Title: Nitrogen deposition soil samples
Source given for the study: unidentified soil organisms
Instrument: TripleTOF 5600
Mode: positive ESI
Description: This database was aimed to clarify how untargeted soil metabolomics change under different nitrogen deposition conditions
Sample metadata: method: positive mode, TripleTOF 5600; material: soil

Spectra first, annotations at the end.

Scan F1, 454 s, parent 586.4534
{"peakList": [[43.0608, 3], [45.0361, 8], [57.0736, 7], [57.0788, 2], [71.0879, 7], [73.0651, 2], [81.0732, 2], [85.1020, 11, "C6H13+"], [87.0467, 2], [89.0605, 29, "C4H9O2+"], [105.0700, 5, "C8H9+"], [107.0485, 3, "C7H7O+"], [117.0961, 3], [131.0681, 6], [133.0652, 6, "C9H9O+"], [133.0863, 33, "C6H13O3+"], [155.1851, 3], [177.1125, 16, "C8H17O4+"], [214.2222, 3], [221.1366, 10], [243.2344, 10, "C15H31O2+"], [265.1728, 6], [287.2651, 6], [415.2534, 10, "C18H39O10+ loss of C11H25N"], [545.3346, 4], [569.4231, 59, "C29H61O10+ loss of NH3"], [569.4611, 6], [586.4589, 100, "C29H64NO10+ precursor"]]}
Scan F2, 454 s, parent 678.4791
{"peakList": [[43.0594, 1], [45.0371, 1], [89.0609, 6, "C4H9O2+"], [121.0635, 2], [133.0872, 7, "C6H13O3+"], [147.0816, 1, "C10H11O+"], [149.0959, 1, "C10H13O+"], [165.0893, 3], [175.1003, 1], [177.1106, 5], [209.1168, 1, "C12H17O3+"], [219.1197, 1], [221.1405, 1, "C10H21O5+"], [247.2105, 3], [255.1563, 2], [273.2193, 2], [289.2560, 2, "C20H33O+"], [291.2320, 14, "C19H31O2+"], [309.1863, 2, "C21H25O2+"], [335.2599, 5, "C21H35O3+"], [348.2907, 2, "C22H38NO2+"], [353.1445, 1, "C14H25O10+"], [447.2488, 1], [535.2997, 1], [661.4171, 5], [661.4506, 27, "C35H65O11+ loss of NH3"], [661.5201, 1], [678.4733, 100, "C35H68NO11+ precursor"]]}
Scan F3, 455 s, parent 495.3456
{"peakList": [[104.1041, 1], [107.0859, 4, "C8H11+"], [133.1015, 12, "C10H13+"], [135.1161, 4], [151.1113, 2, "C10H15O+"], [170.1140, 1], [181.0863, 4, "C10H13O3+"], [184.0746, 2], [216.1197, 3], [386.1647, 2], [451.3504, 6], [473.3340, 6], [477.3210, 6], [495.3437, 100, "C30H48NaO4+ precursor"]]}
Scan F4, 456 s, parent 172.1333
{"peakList": [[55.0554, 17, "C4H7+ loss of C5H11NO2"], [57.0721, 3], [57.9343, 3], [65.0409, 31], [67.0546, 100, "C5H7+ loss of C4H11NO2"], [70.0659, 15], [70.9799, 4], [72.0453, 4], [77.0420, 12], [81.0701, 16, "C6H9+ loss of C3H9NO2"], [91.0521, 4], [109.1007, 69, "C8H13+ loss of CH5NO2"], [119.0904, 35], [155.1030, 23]]}
Scan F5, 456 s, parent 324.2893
{"peakList": [[55.0577, 8], [57.0725, 19], [67.0560, 53], [69.0725, 21], [79.0552, 18, "C6H7+"], [81.0708, 71, "C6H9+"], [83.0503, 7, "C5H7O+"], [83.0867, 13, "C6H11+"], [91.0560, 16], [93.0715, 19, "C7H9+"], [95.0869, 76, "C7H11+"], [97.1038, 8], [107.0862, 15, "C8H11+"], [109.1017, 47, "C8H13+"], [119.0862, 9, "C9H11+"], [121.1026, 12, "C9H13+"], [123.1159, 21, "C9H15+"], [127.1126, 15, "C8H15O+ loss of C12H23NO"], [135.1167, 12, "C10H15+ loss of C10H23NO2"], [137.1314, 12, "C10H17+ loss of C10H21NO2"], [147.1179, 15, "C11H15+ loss of C9H23NO2"], [149.1352, 10], [165.1317, 8], [173.1347, 7], [181.1574, 11, "C12H21O+ loss of C8H17NO"], [289.2551, 18, "C20H33O+ loss of H2O + NH3"], [307.2637, 100, "C20H35O2+ loss of NH3"], [324.2909, 27, "C20H38NO2+ precursor"]]}

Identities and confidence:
F1 (586.4534): C29H64NO10+; most likely C29H60O10 as [M+NH4]+. No structure assigned. Likely class: Organooxygen compounds.
Candidates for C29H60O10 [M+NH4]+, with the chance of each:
CCCCCCCCCCCOCCOCCOCCOCCOCCOCCOCCOCCOCCO 0.49
other 0.51
F2 (678.4791): C35H68NO11+; most likely C35H64O11 as [M+NH4]+. No structure assigned.
Candidates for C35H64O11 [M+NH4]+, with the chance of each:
CCCCCCCCCc1ccc(OCCOCCOCCOCCOCCOCCOCCOCCOCCOCCO)cc1 0.49
CCCCCCCCCc1ccccc1OCCOCCOCCOCCOCCOCCOCCOCCOCCOCCO 0.09
CCC(C)CCC(CC)c1ccc(OCCOCCOCCOCCOCCOCCOCCOCCOCCOCCO)cc1 0.04
CC(C)C(C)CC(C)(C)c1ccc(OCCOCCOCCOCCOCCOCCOCCOCCOCCOCCO)cc1 0.04
other 0.34
F3 (495.3456): C30H48NaO4+; most likely C30H48O4 as [M+Na]+. No structure assigned. Likely class: Prenol lipids. This ion alone may not settle the call.
F4 (172.1333): The ion is C9H18NO2+.
F5 (324.2893): The ion is C20H38NO2+.
